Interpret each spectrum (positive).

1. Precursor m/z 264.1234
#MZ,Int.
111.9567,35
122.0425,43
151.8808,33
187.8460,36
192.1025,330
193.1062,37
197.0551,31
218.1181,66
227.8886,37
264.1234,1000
Ion formula C14H18NO4+; adduct and structure open. Confidence 0.94. tR 0.3 min.
Fragment ions: 192.1025 C11H14NO2+ loss of C3H4O2; 218.1181 C13H16NO2+ loss of CH2O2; 264.1234 C14H18NO4+ precursor

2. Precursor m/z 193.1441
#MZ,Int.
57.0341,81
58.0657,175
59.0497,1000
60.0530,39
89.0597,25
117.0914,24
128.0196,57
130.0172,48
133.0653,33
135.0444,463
C9H21O4+; most likely C9H20O4 as [M+H]+. No structure assigned. Confidence 0.97. tR 2.2 min.
Possible structures for C9H20O4 [M+H]+ (probability): 2-[2-(2-hydroxypropoxy)propoxy]propan-1-ol, CC(O)COC(C)COC(C)CO: 0.34; 3-[3-(3-hydroxypropoxy)propoxy]propan-1-ol, OCCCOCCCOCCCO: 0.28; 1-[2-(2-hydroxypropoxy)propoxy]propan-2-ol, CC(O)COCC(C)OCC(C)O: 0.05; something else: 0.33
Fragment ions: 57.0341 C3H5O+; 59.0497 C3H7O+

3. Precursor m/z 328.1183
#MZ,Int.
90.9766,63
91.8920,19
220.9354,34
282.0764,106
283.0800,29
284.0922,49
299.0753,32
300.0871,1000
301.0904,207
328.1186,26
C18H18NO5+; most likely C18H17NO5 as [M+H]+. No structure assigned. Confidence 0.93. tR 3.9 min.
Fragment ions: 282.0764 C16H12NO4+ loss of C2H6O; 284.0922 C16H14NO4+ loss of C2H4O; 300.0871 C16H14NO5+ loss of C2H4; 328.1186 C18H18NO5+ precursor

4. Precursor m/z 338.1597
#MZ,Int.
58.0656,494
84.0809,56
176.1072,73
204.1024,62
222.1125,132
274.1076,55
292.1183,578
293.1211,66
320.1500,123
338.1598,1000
Level 4: C17H24NO6+. tR 3.0 min.
Fragment ions: 58.0656 C3H8N+; 84.0809 C5H10N+; 176.1072 C11H14NO+; 204.1024 C12H14NO2+; 222.1125 C12H16NO3+; 274.1076 C15H16NO4+ loss of C2H8O2; 292.1183 C15H18NO5+ loss of C2H6O; 320.1500 C17H22NO5+ loss of H2O; 338.1598 C17H24NO6+ precursor

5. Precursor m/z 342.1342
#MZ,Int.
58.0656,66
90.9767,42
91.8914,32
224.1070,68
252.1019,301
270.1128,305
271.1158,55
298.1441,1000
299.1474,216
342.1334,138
Precursor ion composition C19H20NO5+; no structure assigned. tR 2.6 min.
Fragment ions: 58.0656 C3H8N+; 224.1070 C15H14NO+; 252.1019 C16H14NO2+ loss of C3H6O3; 270.1128 C16H16NO3+ loss of C3H4O2; 298.1441 C18H20NO3+ loss of CO2; 342.1334 C19H20NO5+ precursor

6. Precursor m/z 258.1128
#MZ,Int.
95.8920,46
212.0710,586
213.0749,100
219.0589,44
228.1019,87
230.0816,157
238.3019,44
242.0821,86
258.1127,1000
C15H16NO3+; most likely C15H15NO3 as [M+H]+. No structure assigned. Confidence 0.92. tR 2.4 min.
Fragment ions: 212.0710 C13H10NO2+ loss of C2H6O; 228.1019 C14H14NO2+ loss of CH2O; 230.0816 C13H12NO3+ loss of C2H4; 242.0821 C14H12NO3+ loss of CH4; 258.1127 C15H16NO3+ precursor

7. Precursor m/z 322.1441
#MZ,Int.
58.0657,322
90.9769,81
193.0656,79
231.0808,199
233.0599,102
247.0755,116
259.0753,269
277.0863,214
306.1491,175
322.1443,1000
Best ion formula, uncertain: C20H20NO3+. Confidence 0.84. tR 3.1 min.
Fragment ions: 58.0657 C3H8N+; 193.0656 C14H9O+; 231.0808 C17H11O+ loss of C3H9NO2; 233.0599 C16H9O2+ loss of C4H11NO; 247.0755 C17H11O2+ loss of C3H9NO; 259.0753 C18H11O2+ loss of C2H9NO; 277.0863 C18H13O3+ loss of C2H7N; 322.1443 C20H20NO3+ precursor

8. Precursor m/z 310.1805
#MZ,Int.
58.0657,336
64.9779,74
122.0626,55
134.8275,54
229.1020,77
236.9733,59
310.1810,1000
Ion formula C20H24NO2+; adduct and structure open. Confidence 0.94. tR 3.1 min.
Fragment ions: 58.0657 C3H8N+; 229.1020 C18H13+ loss of C2H11NO2; 310.1810 C20H24NO2+ precursor

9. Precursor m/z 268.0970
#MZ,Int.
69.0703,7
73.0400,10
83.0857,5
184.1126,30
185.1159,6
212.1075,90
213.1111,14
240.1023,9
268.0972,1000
Best ion formula, uncertain: C16H14NO3+. Possibly formed in the source. Confidence 0.70. tR 4.7 min.
Fragment ions: 184.1126 C13H14N+ loss of C3O3; 212.1075 C14H14NO+ loss of C2O2; 240.1023 C15H14NO2+ loss of CO; 268.0972 C16H14NO3+ precursor

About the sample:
Instrument: Q Exactive
Run type: pooled QC
Dataset: U19 T1000 Serum Untargeted Metabolomics
